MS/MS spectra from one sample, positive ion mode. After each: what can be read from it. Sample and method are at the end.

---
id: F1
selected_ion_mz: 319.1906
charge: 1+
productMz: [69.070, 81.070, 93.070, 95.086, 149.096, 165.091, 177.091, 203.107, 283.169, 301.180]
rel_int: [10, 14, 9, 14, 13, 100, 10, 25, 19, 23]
Ion formula C19H27O4+; adduct and structure open. Elutes at 3.7 min.
Peak assignments: m/z 301.180 C19H25O3+ loss of H2O | m/z 283.169 C19H23O2+ loss of 2 H2O | m/z 203.107 C13H15O2+ loss of C6H12O2 | m/z 177.091 C11H13O2+ loss of C8H14O2 | m/z 165.091 C10H13O2+ loss of C9H14O2 | m/z 149.096 C10H13O+ loss of C9H14O3 | m/z 95.086 C7H11+ | m/z 93.070 C7H9+ | m/z 81.070 C6H9+ | m/z 69.070 C5H9+

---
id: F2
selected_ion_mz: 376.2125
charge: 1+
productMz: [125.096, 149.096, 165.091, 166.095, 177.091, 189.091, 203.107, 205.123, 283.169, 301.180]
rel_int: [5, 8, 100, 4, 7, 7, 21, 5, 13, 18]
Ion formula C21H30NO5+; adduct and structure open. Elutes at 3.7 min.
Peak assignments: m/z 301.180 C19H25O3+ loss of C2H5NO2 | m/z 283.169 C19H23O2+ loss of C2H7NO3 | m/z 205.123 C13H17O2+ loss of C8H13NO3 | m/z 203.107 C13H15O2+ loss of C8H15NO3 | m/z 189.091 C12H13O2+ loss of C9H17NO3 | m/z 177.091 C11H13O2+ loss of C10H17NO3 | m/z 165.091 C10H13O2+ | m/z 149.096 C10H13O+ | m/z 125.096 C8H13O+

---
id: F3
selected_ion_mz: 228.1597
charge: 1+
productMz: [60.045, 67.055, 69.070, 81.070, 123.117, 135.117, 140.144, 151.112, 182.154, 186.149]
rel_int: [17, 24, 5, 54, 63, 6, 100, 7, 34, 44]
C12H22NO3+; most likely C12H21NO3 as [M+H]+. No structure assigned. Likely class: Carboxylic acids and derivatives. Elutes at 3.7 min.
Peak assignments: m/z 186.149 C10H20NO2+ loss of C2H2O | m/z 182.154 C11H20NO+ loss of CH2O2 | m/z 151.112 C10H15O+ loss of C2H7NO2 | m/z 140.144 C9H18N+ loss of C3H4O3 | m/z 135.117 C10H15+ loss of C2H7NO3 | m/z 123.117 C9H15+ loss of C3H7NO3 | m/z 81.070 C6H9+ loss of C6H13NO3 | m/z 69.070 C5H9+ loss of C7H13NO3 | m/z 67.055 C5H7+ loss of C7H15NO3 | m/z 60.045 C2H6NO+ loss of C10H16O2
Structure candidates for C12H21NO3 [M+H]+, most likely first: CCCCCC=CCC(NC(C)=O)C(=O)O (in silico): 13% | something else: 87%

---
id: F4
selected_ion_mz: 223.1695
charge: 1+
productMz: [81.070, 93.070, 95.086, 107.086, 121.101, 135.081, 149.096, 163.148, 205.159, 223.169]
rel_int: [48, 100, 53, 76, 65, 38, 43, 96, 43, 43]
Ion formula C14H23O2+; adduct and structure open. Elutes at 3.7 min.
Peak assignments: m/z 223.169 precursor | m/z 205.159 C14H21O+ loss of H2O | m/z 163.148 C12H19+ loss of C2H4O2 | m/z 149.096 C10H13O+ loss of C4H10O | m/z 135.081 C9H11O+ loss of C5H12O | m/z 121.101 C9H13+ loss of C5H10O2 | m/z 107.086 C8H11+ loss of C6H12O2 | m/z 95.086 C7H11+ loss of C7H12O2 | m/z 93.070 C7H9+ loss of C7H14O2 | m/z 81.070 C6H9+ loss of C8H14O2

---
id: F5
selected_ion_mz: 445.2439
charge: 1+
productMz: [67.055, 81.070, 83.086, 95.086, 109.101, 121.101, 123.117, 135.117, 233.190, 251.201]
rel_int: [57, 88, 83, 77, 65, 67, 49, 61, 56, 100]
Ion formula C22H37O9+; adduct and structure open. Elutes at 3.8 min.
Peak assignments: m/z 251.201 C16H27O2+ loss of C6H10O7 | m/z 233.190 C16H25O+ | m/z 135.117 C10H15+ | m/z 123.117 C9H15+ | m/z 121.101 C9H13+ | m/z 109.101 C8H13+ | m/z 95.086 C7H11+ | m/z 83.086 C6H11+ | m/z 81.070 C6H9+ | m/z 67.055 C5H7+

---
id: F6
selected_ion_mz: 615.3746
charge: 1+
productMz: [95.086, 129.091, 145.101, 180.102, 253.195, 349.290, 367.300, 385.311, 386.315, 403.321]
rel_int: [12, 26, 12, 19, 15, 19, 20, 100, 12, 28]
C32H55O11+; most likely C32H54O11 as [M+H]+. No structure assigned. Likely class: Steroids and steroid derivatives. Elutes at 3.8 min.
Peak assignments: m/z 403.321 C26H43O3+ | m/z 385.311 C26H41O2+ | m/z 253.195 C19H25+ | m/z 145.101 C11H13+ | m/z 129.091 C7H13O2+ | m/z 95.086 C7H11+

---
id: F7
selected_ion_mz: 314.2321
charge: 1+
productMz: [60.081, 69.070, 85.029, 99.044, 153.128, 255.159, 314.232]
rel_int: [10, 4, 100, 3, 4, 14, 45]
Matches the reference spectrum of CAR 10:1: C17H32NO4, ion [M]+. (acylcarnitine). Elutes at 3.8 min.
Peak assignments: m/z 314.232 precursor | m/z 255.159 C14H23O4+ loss of C3H9N | m/z 153.128 C10H17O+ loss of C7H15NO3 | m/z 85.029 C4H5O2+ | m/z 60.081 C3H10N+

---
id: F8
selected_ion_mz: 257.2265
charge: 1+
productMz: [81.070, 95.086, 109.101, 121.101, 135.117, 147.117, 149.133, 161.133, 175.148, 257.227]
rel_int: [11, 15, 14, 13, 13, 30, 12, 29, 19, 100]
Ion formula C19H29+; adduct and structure open. Likely class: Steroids and steroid derivatives. Elutes at 3.8 min.
Peak assignments: m/z 257.227 precursor | m/z 175.148 C13H19+ loss of C6H10 | m/z 161.133 C12H17+ loss of C7H12 | m/z 149.133 C11H17+ loss of C8H12 | m/z 147.117 C11H15+ loss of C8H14 | m/z 135.117 C10H15+ loss of C9H14 | m/z 121.101 C9H13+ loss of C10H16 | m/z 109.101 C8H13+ loss of C11H16 | m/z 95.086 C7H11+ loss of C12H18 | m/z 81.070 C6H9+ loss of C13H20
Structure candidates, most likely first: Androstane-3,17-diol, CC12CCC3C(CCC4CC(O)CCC43C)C1CCC2O as [M+H-2H2O]+: 10% | CC12CCCC1C1CC=C3CC(O)CCC3(C)C1CC2 as [M+H-H2O]+: 9% | CC12CCCC=C1CCC1C2CCC2(C)C(O)CCC12 as [M+H-H2O]+: 9% | something else: 72%

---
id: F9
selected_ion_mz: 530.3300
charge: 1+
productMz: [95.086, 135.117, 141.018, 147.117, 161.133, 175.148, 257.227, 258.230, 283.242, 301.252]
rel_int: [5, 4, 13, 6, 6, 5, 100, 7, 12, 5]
C27H48NO9+; most likely C27H44O9 as [M+NH4]+. No structure assigned. Likely class: Steroids and steroid derivatives. Elutes at 3.8 min.
Peak assignments: m/z 301.252 C21H33O+ | m/z 283.242 C21H31+ | m/z 257.227 C19H29+ | m/z 175.148 C13H19+ | m/z 161.133 C12H17+ | m/z 147.117 C11H15+ | m/z 141.018 C6H5O4+ | m/z 95.086 C7H11+
Structure candidates for C27H44O9 [M+NH4]+, most likely first: Pregnanetriol 3a-O-b-glucuronide, CC(O)C1(O)CCC2C3CCC4CC(OC5OC(C(=O)O)C(O)C(O)C5O)CCC4(C)C3CCC21C: 36% | CC(O)C1CCC2C3CC(OC4OC(C(=O)O)C(O)C(O)C4O)C4CC(O)CCC4(C)C3CCC12C: 7% | CC(O)C1CCC2C3CC(O)C4CC(OC5OC(C(=O)O)C(O)C(O)C5O)CCC4(C)C3CCC12C: 6% | CC12CCC(O)CC1CCC1C2CCC2(C)C(C(CO)OC3OC(C(=O)O)C(O)C(O)C3O)CCC12: 4% | something else: 47%

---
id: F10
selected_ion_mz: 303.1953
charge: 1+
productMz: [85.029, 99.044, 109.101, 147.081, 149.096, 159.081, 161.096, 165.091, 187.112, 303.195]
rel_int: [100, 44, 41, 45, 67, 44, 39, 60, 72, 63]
Ion formula C19H27O3+; adduct and structure open. Elutes at 3.8 min.
Peak assignments: m/z 303.195 precursor | m/z 187.112 C13H15O+ loss of C6H12O2 | m/z 165.091 C10H13O2+ loss of C9H14O | m/z 161.096 C11H13O+ loss of C8H14O2 | m/z 159.081 C11H11O+ loss of C8H16O2 | m/z 149.096 C10H13O+ loss of C9H14O2 | m/z 147.081 C10H11O+ loss of C9H16O2 | m/z 109.101 C8H13+ loss of C11H14O3 | m/z 99.044 C5H7O2+ | m/z 85.029 C4H5O2+

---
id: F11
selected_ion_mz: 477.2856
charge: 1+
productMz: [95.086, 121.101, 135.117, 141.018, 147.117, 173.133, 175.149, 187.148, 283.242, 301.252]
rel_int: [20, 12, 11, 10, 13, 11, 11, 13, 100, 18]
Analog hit: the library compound | CC(C(=O)Oc1coc(CO)cc1=O)C1CCC2C3CCC4CC(O)CCC4(C)C3CC(O)C12C | [M+H]+ | delta -12.0000 | -C. 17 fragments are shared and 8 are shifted. Formula C27H40O7, [M+H]+. Treat the relationship as a lead only. Elutes at 3.8 min.
Peak assignments: m/z 301.252 C21H33O+ loss of C6H8O6 | m/z 283.242 C21H31+ loss of C6H10O7 | m/z 187.148 C14H19+ | m/z 175.149 C13H19+ | m/z 173.133 C13H17+ | m/z 147.117 C11H15+ | m/z 135.117 C10H15+ | m/z 121.101 C9H13+ | m/z 95.086 C7H11+

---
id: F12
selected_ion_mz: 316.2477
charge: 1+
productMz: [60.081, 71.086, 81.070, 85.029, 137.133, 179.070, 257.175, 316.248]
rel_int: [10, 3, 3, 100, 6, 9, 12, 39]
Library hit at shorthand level: CAR 10:0 | C17H33NO4 | [M+H]+. Class: acylcarnitine. Elutes at 3.9 min.
Peak assignments: m/z 316.248 precursor | m/z 257.175 C14H25O4+ loss of C3H9N | m/z 85.029 C4H5O2+ | m/z 81.070 C6H9+ | m/z 71.086 C5H11+ | m/z 60.081 C3H10N+

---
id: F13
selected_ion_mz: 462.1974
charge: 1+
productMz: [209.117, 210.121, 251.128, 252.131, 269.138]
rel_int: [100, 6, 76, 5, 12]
C20H32NO11+; most likely C20H28O11 as [M+NH4]+. No structure assigned. Elutes at 3.9 min.
Peak assignments: m/z 269.138 C14H21O5+ loss of C6H11NO6 | m/z 251.128 C14H19O4+ | m/z 209.117 C12H17O3+

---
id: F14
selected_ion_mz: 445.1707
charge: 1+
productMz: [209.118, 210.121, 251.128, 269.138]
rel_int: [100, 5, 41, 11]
C20H29O11+; most likely C20H28O11 as [M+H]+. No structure assigned. Elutes at 3.9 min.
Peak assignments: m/z 269.138 C14H21O5+ loss of C6H8O6 | m/z 251.128 C14H19O4+ loss of C6H10O7 | m/z 209.118 C12H17O3+
Structure candidates for C20H28O11 [M+H]+, most likely first: CCCCCc1oc(CCC(=O)OC2OC(C(=O)O)C(O)C(O)C2O)c(C(=O)O)c1C (in silico): 11% | something else: 89%

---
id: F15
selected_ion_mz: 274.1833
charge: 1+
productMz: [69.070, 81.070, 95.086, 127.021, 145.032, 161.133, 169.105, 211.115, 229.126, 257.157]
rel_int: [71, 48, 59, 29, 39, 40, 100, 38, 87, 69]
Ion formula C14H28NO2S+; adduct and structure open. Elutes at 3.9 min.
Peak assignments: m/z 257.157 C14H25O2S+ loss of NH3 | m/z 229.126 C12H21O2S+ loss of C2H7N | m/z 211.115 C12H19OS+ loss of C2H9NO | m/z 169.105 C10H17S+ loss of C4H11NO2 | m/z 161.133 C12H17+ loss of C2H11NO2S | m/z 145.032 C6H9O2S+ loss of C8H19N | m/z 127.021 C6H7OS+ loss of C8H21NO | m/z 95.086 C7H11+ loss of C7H17NO2S | m/z 81.070 C6H9+ loss of C8H19NO2S | m/z 69.070 C5H9+

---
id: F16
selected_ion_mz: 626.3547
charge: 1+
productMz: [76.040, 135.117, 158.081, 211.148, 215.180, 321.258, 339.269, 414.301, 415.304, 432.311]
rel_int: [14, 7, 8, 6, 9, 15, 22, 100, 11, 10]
C32H52NO11+; most likely C32H51NO11 as [M+H]+. No structure assigned. Likely class: Steroids and steroid derivatives. Elutes at 3.9 min.
Peak assignments: m/z 432.311 C26H42NO4+ loss of C6H10O7 | m/z 414.301 C26H40NO3+ | m/z 339.269 C24H35O+ | m/z 321.258 C24H33+ | m/z 215.180 C16H23+ | m/z 211.148 C16H19+ | m/z 158.081 C7H12NO3+ | m/z 135.117 C10H15+ | m/z 76.040 C2H6NO2+
Structure candidates for C32H51NO11 [M+H]+, most likely first: Glycochenodeoxycholic acid 3-glucuronide, CC(CCC(=O)NCC(=O)O)C1CCC2C3C(O)CC4CC(OC5OC(C(=O)O)C(O)C(O)C5O)CCC4(C)C3CCC12C: 17% | CC(CCC(=O)NCC(=O)O)C1CCC2C3CCC4CC(OC5OC(C(=O)O)C(O)C(O)C5O)CCC4(C)C3CC(O)C12C (in silico): 12% | something else: 71%

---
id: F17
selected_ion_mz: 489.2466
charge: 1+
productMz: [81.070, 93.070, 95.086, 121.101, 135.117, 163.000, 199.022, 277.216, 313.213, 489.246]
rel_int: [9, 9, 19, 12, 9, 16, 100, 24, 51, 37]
Androsterone glucuronide, CC12CCC3C(CCC4CC(OC5OC(C(=O)O)C(O)C(O)C5O)CCC43C)C1CCC2=O or a close isomer (C25H38O8, [M+Na]+). Likely class: Steroids and steroid derivatives. Elutes at 3.9 min.
Peak assignments: m/z 489.246 precursor | m/z 313.213 C19H30NaO2+ loss of C6H8O6 | m/z 277.216 C18H29O2+ | m/z 199.022 C6H8NaO6+ | m/z 163.000 C6H4NaO4+ | m/z 135.117 C10H15+ | m/z 121.101 C9H13+ | m/z 95.086 C7H11+ | m/z 93.070 C7H9+ | m/z 81.070 C6H9+
Structure candidates for C25H38O8 [M+Na]+, most likely first: Androsterone glucuronide, CC12CCC3C(CCC4CC(OC5OC(C(=O)O)C(O)C(O)C5O)CCC43C)C1CCC2=O: 48% | 5alpha-dihydrotestosterone 17-O-(beta-glucuronate), CC12CCC(=O)CC1CCC1C2CCC2(C)C(OC3OC(C(=O)O)C(O)C(O)C3O)CCC12: 5% | something else: 47%

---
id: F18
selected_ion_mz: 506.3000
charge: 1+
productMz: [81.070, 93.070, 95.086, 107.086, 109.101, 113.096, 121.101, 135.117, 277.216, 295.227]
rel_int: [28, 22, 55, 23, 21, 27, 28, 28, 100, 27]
C24H44NO10+; most likely C24H40O10 as [M+NH4]+. No structure assigned. Elutes at 3.9 min.
Peak assignments: m/z 295.227 C18H31O3+ | m/z 277.216 C18H29O2+ | m/z 135.117 C10H15+ | m/z 121.101 C9H13+ | m/z 113.096 C7H13O+ | m/z 109.101 C8H13+ | m/z 107.086 C8H11+ | m/z 95.086 C7H11+ | m/z 93.070 C7H9+ | m/z 81.070 C6H9+

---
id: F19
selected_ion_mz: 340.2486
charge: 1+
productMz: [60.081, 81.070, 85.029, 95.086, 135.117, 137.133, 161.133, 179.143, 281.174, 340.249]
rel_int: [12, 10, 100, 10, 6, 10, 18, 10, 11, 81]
Level 3: CAR 12:2 | C19H33NO4 | [M+H]+. Elutes at 4.0 min.
Peak assignments: m/z 340.249 precursor | m/z 281.174 C16H25O4+ loss of C3H9N | m/z 179.143 C12H19O+ loss of C7H15NO3 | m/z 161.133 C12H17+ loss of C7H17NO4 | m/z 137.133 C10H17+ | m/z 135.117 C10H15+ | m/z 95.086 C7H11+ | m/z 85.029 C4H5O2+ | m/z 81.070 C6H9+ | m/z 60.081 C3H10N+

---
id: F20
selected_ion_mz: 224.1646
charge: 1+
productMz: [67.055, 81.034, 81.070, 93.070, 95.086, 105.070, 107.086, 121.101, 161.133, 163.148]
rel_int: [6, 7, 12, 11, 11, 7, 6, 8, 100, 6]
Ion formula C13H22NO2+; adduct and structure open. Elutes at 4.0 min.
Peak assignments: m/z 163.148 C12H19+ loss of CH3NO2 | m/z 161.133 C12H17+ loss of CH5NO2 | m/z 121.101 C9H13+ loss of C4H9NO2 | m/z 107.086 C8H11+ loss of C5H11NO2 | m/z 105.070 C8H9+ loss of C5H13NO2 | m/z 95.086 C7H11+ loss of C6H11NO2 | m/z 93.070 C7H9+ loss of C6H13NO2 | m/z 81.070 C6H9+ loss of C7H13NO2 | m/z 81.034 C5H5O+ loss of C8H17NO | m/z 67.055 C5H7+ loss of C8H15NO2

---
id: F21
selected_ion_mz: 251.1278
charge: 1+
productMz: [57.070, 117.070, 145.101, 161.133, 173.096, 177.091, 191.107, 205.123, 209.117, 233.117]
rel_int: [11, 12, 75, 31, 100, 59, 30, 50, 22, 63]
Ion formula C14H19O4+; adduct and structure open. Elutes at 4.0 min.
Peak assignments: m/z 233.117 C14H17O3+ loss of H2O | m/z 209.117 C12H17O3+ loss of C2H2O | m/z 205.123 C13H17O2+ loss of CH2O2 | m/z 191.107 C12H15O2+ loss of C2H4O2 | m/z 177.091 C11H13O2+ loss of C3H6O2 | m/z 173.096 C12H13O+ loss of C2H6O3 | m/z 161.133 C12H17+ loss of C2H2O4 | m/z 145.101 C11H13+ loss of C3H6O4 | m/z 117.070 C9H9+ loss of C5H10O4 | m/z 57.070 C4H9+ loss of C10H10O4

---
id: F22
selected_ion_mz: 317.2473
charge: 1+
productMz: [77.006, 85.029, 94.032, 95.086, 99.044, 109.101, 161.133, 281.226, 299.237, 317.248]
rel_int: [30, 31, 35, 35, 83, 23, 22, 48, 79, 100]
Ion formula C21H33O2+; adduct and structure open. Elutes at 4.0 min.
Peak assignments: m/z 317.248 precursor | m/z 299.237 C21H31O+ loss of H2O | m/z 281.226 C21H29+ loss of 2 H2O | m/z 161.133 C12H17+ loss of C9H16O2 | m/z 109.101 C8H13+ | m/z 99.044 C5H7O2+ | m/z 95.086 C7H11+ | m/z 85.029 C4H5O2+

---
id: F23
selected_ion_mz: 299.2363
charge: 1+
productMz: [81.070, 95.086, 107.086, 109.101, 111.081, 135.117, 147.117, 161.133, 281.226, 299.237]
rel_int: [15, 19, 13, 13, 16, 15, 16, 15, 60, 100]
Ion formula C21H31O+; adduct and structure open. Likely class: Steroids and steroid derivatives. Elutes at 4.1 min.
Peak assignments: m/z 299.237 precursor | m/z 281.226 C21H29+ loss of H2O | m/z 161.133 C12H17+ loss of C9H14O | m/z 147.117 C11H15+ loss of C10H16O | m/z 135.117 C10H15+ loss of C11H16O | m/z 111.081 C7H11O+ loss of C14H20 | m/z 109.101 C8H13+ loss of C13H18O | m/z 107.086 C8H11+ loss of C13H20O | m/z 95.086 C7H11+ | m/z 81.070 C6H9+

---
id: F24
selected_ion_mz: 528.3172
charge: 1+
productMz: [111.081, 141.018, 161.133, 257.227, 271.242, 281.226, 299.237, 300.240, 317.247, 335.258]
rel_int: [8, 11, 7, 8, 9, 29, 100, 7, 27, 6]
C27H46NO9+; most likely C27H42O9 as [M+NH4]+. No structure assigned. Likely class: Steroids and steroid derivatives. Elutes at 4.1 min.
Peak assignments: m/z 335.258 C21H35O3+ loss of C6H11NO6 | m/z 317.247 C21H33O2+ | m/z 299.237 C21H31O+ | m/z 281.226 C21H29+ | m/z 271.242 C20H31+ | m/z 257.227 C19H29+ | m/z 161.133 C12H17+ | m/z 141.018 C6H5O4+ | m/z 111.081 C7H11O+

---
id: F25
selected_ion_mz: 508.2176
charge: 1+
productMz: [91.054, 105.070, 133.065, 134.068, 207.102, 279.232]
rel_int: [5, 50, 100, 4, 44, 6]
C25H34NO10+; most likely C25H30O10 as [M+NH4]+. No structure assigned. This ion alone may not settle the call. Elutes at 4.1 min.
Peak assignments: m/z 207.102 C12H15O3+ | m/z 133.065 C9H9O+ | m/z 105.070 C8H9+ | m/z 91.054 C7H7+

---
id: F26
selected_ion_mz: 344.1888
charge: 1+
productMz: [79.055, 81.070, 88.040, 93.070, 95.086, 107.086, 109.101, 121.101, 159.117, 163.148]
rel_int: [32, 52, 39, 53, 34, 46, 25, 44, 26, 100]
Tentative composition C17H30NO4S+. Elutes at 4.1 min.
Peak assignments: m/z 163.148 C12H19+ loss of C5H11NO4S | m/z 159.117 C12H15+ loss of C5H15NO4S | m/z 121.101 C9H13+ | m/z 109.101 C8H13+ | m/z 107.086 C8H11+ | m/z 95.086 C7H11+ | m/z 93.070 C7H9+ | m/z 88.040 C3H6NO2+ | m/z 81.070 C6H9+ | m/z 79.055 C6H7+

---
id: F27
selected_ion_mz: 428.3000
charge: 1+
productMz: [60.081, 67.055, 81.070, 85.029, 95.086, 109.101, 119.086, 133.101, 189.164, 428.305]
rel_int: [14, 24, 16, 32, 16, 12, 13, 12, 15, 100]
acylcarnitine; CAR 16:2;O2; C23H41NO6; [M+H]+. Only the carbons, unsaturation and extra oxygens of the chain are known. Elutes at 4.1 min.
Peak assignments: m/z 428.305 precursor | m/z 189.164 C14H21+ | m/z 133.101 C10H13+ | m/z 119.086 C9H11+ | m/z 109.101 C8H13+ | m/z 95.086 C7H11+ | m/z 85.029 C4H5O2+ | m/z 81.070 C6H9+ | m/z 67.055 C5H7+ | m/z 60.081 C3H10N+

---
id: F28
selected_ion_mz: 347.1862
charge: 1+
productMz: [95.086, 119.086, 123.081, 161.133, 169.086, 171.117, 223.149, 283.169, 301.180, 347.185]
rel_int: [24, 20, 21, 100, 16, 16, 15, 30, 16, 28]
Ion formula C20H27O5+; adduct and structure open. Elutes at 4.1 min.
Peak assignments: m/z 347.185 precursor | m/z 301.180 C19H25O3+ loss of CH2O2 | m/z 283.169 C19H23O2+ loss of CH2O2 + H2O | m/z 223.149 C17H19+ loss of C3H8O5 | m/z 171.117 C13H15+ loss of C7H12O5 | m/z 169.086 C9H13O3+ loss of C11H14O2 | m/z 161.133 C12H17+ loss of C8H10O5 | m/z 123.081 C8H11O+ | m/z 119.086 C9H11+ | m/z 95.086 C7H11+

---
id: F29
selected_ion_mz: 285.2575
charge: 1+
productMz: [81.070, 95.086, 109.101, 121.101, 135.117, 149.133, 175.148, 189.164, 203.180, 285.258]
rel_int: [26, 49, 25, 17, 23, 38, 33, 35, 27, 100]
Ion formula C21H33+; adduct and structure open. Elutes at 4.1 min.
Peak assignments: m/z 285.258 precursor | m/z 203.180 C15H23+ loss of C6H10 | m/z 189.164 C14H21+ loss of C7H12 | m/z 175.148 C13H19+ loss of C8H14 | m/z 149.133 C11H17+ loss of C10H16 | m/z 135.117 C10H15+ loss of C11H18 | m/z 121.101 C9H13+ loss of C12H20 | m/z 109.101 C8H13+ loss of C13H20 | m/z 95.086 C7H11+ loss of C14H22 | m/z 81.070 C6H9+
Structure candidates, most likely first: pregnanediol, CC(O)C1CCC2C3CCC4CC(O)CCC4(C)C3CCC12C as [M+H-2H2O]+: 30% | C=C1CCC(=CC=C2CCCC3(C)C(C)CCC23)CC1C as [M+H]+: 6% | bolasterone m, CC1CC2CC(O)CCC2(C)C2CCC3(C)C(CCC3(C)O)C12 as [M+H-2H2O]+: 3% | something else: 61%

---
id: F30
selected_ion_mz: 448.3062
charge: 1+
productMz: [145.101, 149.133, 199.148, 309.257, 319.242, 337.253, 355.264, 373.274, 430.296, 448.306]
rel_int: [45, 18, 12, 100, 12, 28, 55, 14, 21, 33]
Ion formula C26H42NO5+; adduct and structure open. Likely class: Steroids and steroid derivatives. Elutes at 4.1 min.
Peak assignments: m/z 448.306 precursor | m/z 430.296 C26H40NO4+ loss of H2O | m/z 373.274 C24H37O3+ loss of C2H5NO2 | m/z 355.264 C24H35O2+ loss of C2H7NO3 | m/z 337.253 C24H33O+ loss of C2H9NO4 | m/z 319.242 C24H31+ loss of C2H11NO5 | m/z 309.257 C23H33+ loss of C3H9NO5 | m/z 199.148 C15H19+ | m/z 149.133 C11H17+ | m/z 145.101 C11H13+

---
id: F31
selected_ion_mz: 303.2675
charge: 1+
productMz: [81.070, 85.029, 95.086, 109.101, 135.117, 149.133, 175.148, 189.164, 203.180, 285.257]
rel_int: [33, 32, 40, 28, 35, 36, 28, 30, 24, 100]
Ion formula C21H35O+; adduct and structure open. Elutes at 4.2 min.
Peak assignments: m/z 285.257 C21H33+ loss of H2O | m/z 203.180 C15H23+ loss of C6H12O | m/z 189.164 C14H21+ loss of C7H14O | m/z 175.148 C13H19+ loss of C8H16O | m/z 149.133 C11H17+ loss of C10H18O | m/z 135.117 C10H15+ loss of C11H20O | m/z 109.101 C8H13+ loss of C13H22O | m/z 95.086 C7H11+ | m/z 81.070 C6H9+
Structure candidates, most likely first: pregnanediol, CC(O)C1CCC2C3CCC4CC(O)CCC4(C)C3CCC12C as [M+H-H2O]+: 11% | 5alpha-Pregnan-20-one, CC(=O)C1CCC2C3CCC4CCCCC4(C)C3CCC12C as [M+H]+: 8% | CC12CCCCC1=CCC1C2CCC2(C)C(CCO)CCC12 as [M+H]+: 6% | 3beta-Hydroxypregn-5-ene, CCC1CCC2C3CC=C4CC(O)CCC4(C)C3CCC12C as [M+H]+: 4% | something else: 71%

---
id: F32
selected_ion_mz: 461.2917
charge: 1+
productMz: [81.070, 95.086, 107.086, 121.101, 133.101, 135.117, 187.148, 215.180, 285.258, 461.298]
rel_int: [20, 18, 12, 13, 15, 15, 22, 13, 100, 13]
Ion formula C27H41O6+; adduct and structure open. Likely class: Steroids and steroid derivatives. Elutes at 4.2 min.
Peak assignments: m/z 285.258 C21H33+ loss of C6H8O6 | m/z 215.180 C16H23+ | m/z 187.148 C14H19+ | m/z 135.117 C10H15+ | m/z 133.101 C10H13+ | m/z 121.101 C9H13+ | m/z 107.086 C8H11+ | m/z 95.086 C7H11+ | m/z 81.070 C6H9+
Structure candidates for C27H44O8 [M+H-2H2O]+, most likely first: Pregnanediol glucuronide, CC(O)C1CCC2C3CCC4CC(OC5OC(C(=O)O)C(O)C(O)C5O)CCC4(C)C3CCC12C: 27% | something else: 73%

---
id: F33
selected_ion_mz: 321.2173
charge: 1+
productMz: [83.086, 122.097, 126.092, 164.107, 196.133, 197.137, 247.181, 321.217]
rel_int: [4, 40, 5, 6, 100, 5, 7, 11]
C18H29N2O3+; most likely C18H28N2O3 as [M+H]+. No structure assigned. Elutes at 4.2 min.
Peak assignments: m/z 321.217 precursor | m/z 247.181 C15H23N2O+ loss of C3H6O2 | m/z 196.133 C11H18NO2+ loss of C7H11NO | m/z 164.107 C10H14NO+ loss of C8H15NO2 | m/z 126.092 C7H12NO+ loss of C11H17NO2 | m/z 122.097 C8H12N+ loss of C10H17NO3

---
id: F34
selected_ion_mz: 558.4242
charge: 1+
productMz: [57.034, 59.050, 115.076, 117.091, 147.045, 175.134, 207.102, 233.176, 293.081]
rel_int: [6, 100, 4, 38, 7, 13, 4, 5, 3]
C27H56O10, seen as [M+NH4]+; assigned to PPG (9), CC(O)COC(C)COC(C)COC(C)COC(C)COC(C)COC(C)COC(C)COC(C)CO. Likely class: Organooxygen compounds. Elutes at 4.2 min.
Peak assignments: m/z 233.176 C12H25O4+ | m/z 207.102 C12H15O3+ | m/z 175.134 C9H19O3+ | m/z 147.045 C9H7O2+ | m/z 117.091 C6H13O2+ | m/z 59.050 C3H7O+ | m/z 57.034 C3H5O+
Structure candidates for C27H56O10 [M+NH4]+, most likely first: PPG (9), CC(O)COC(C)COC(C)COC(C)COC(C)COC(C)COC(C)COC(C)COC(C)CO: 96% | something else: 4%

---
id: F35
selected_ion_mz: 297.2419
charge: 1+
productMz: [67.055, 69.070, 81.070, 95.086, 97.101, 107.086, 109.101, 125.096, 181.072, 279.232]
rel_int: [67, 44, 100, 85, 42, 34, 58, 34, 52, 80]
Ion formula C18H33O3+; adduct and structure open. Elutes at 4.2 min.
Peak assignments: m/z 279.232 C18H31O2+ loss of H2O | m/z 125.096 C8H13O+ loss of C10H20O2 | m/z 109.101 C8H13+ loss of C10H20O3 | m/z 107.086 C8H11+ loss of C10H22O3 | m/z 97.101 C7H13+ | m/z 95.086 C7H11+ | m/z 81.070 C6H9+ | m/z 69.070 C5H9+ | m/z 67.055 C5H7+

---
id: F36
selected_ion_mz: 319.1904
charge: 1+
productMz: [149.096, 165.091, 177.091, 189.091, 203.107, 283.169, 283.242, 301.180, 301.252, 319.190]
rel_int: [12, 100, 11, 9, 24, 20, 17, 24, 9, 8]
Ion formula C19H27O4+; adduct and structure open. Elutes at 4.3 min.
Peak assignments: m/z 319.190 precursor | m/z 301.180 C19H25O3+ loss of H2O | m/z 283.169 C19H23O2+ loss of 2 H2O | m/z 203.107 C13H15O2+ loss of C6H12O2 | m/z 189.091 C12H13O2+ loss of C7H14O2 | m/z 177.091 C11H13O2+ loss of C8H14O2 | m/z 165.091 C10H13O2+ loss of C9H14O2 | m/z 149.096 C10H13O+ loss of C9H14O3

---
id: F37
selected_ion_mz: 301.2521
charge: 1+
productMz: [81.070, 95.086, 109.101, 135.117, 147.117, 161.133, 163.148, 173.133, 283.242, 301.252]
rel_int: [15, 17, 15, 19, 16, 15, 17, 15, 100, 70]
Ion formula C21H33O+; adduct and structure open. Likely class: Steroids and steroid derivatives. Elutes at 4.3 min.
Peak assignments: m/z 301.252 precursor | m/z 283.242 C21H31+ loss of H2O | m/z 173.133 C13H17+ loss of C8H16O | m/z 163.148 C12H19+ loss of C9H14O | m/z 161.133 C12H17+ loss of C9H16O | m/z 147.117 C11H15+ loss of C10H18O | m/z 135.117 C10H15+ loss of C11H18O | m/z 109.101 C8H13+ loss of C13H20O | m/z 95.086 C7H11+ | m/z 81.070 C6H9+

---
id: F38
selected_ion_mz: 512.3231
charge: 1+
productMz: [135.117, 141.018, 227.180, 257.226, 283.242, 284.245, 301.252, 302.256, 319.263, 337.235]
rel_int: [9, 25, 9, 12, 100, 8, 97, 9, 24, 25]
C27H46NO8+; most likely C27H42O8 as [M+NH4]+. No structure assigned. Likely class: Steroids and steroid derivatives. Elutes at 4.3 min.
Peak assignments: m/z 319.263 C21H35O2+ loss of C6H11NO6 | m/z 301.252 C21H33O+ | m/z 283.242 C21H31+ | m/z 257.226 C19H29+ | m/z 227.180 C17H23+ | m/z 141.018 C6H5O4+ | m/z 135.117 C10H15+
Structure candidates for C27H42O8 [M+NH4]+, most likely first: CC(=O)C1CCC2C3CCC4CC(OC5OC(C(=O)O)C(O)C(O)C5O)CCC4(C)C3CCC12C (in silico): 19% | something else: 81%

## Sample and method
Source: Homo sapiens
MS platform: Q Exactive
Study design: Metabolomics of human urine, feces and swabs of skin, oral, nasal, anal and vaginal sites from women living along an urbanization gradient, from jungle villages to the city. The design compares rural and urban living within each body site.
Run details: material: urine; method: C18 positive ESI, Q Exactive; extract: methanol; clinical group: healthy
Dataset: Amerindians UrbanizationGradient
MassIVE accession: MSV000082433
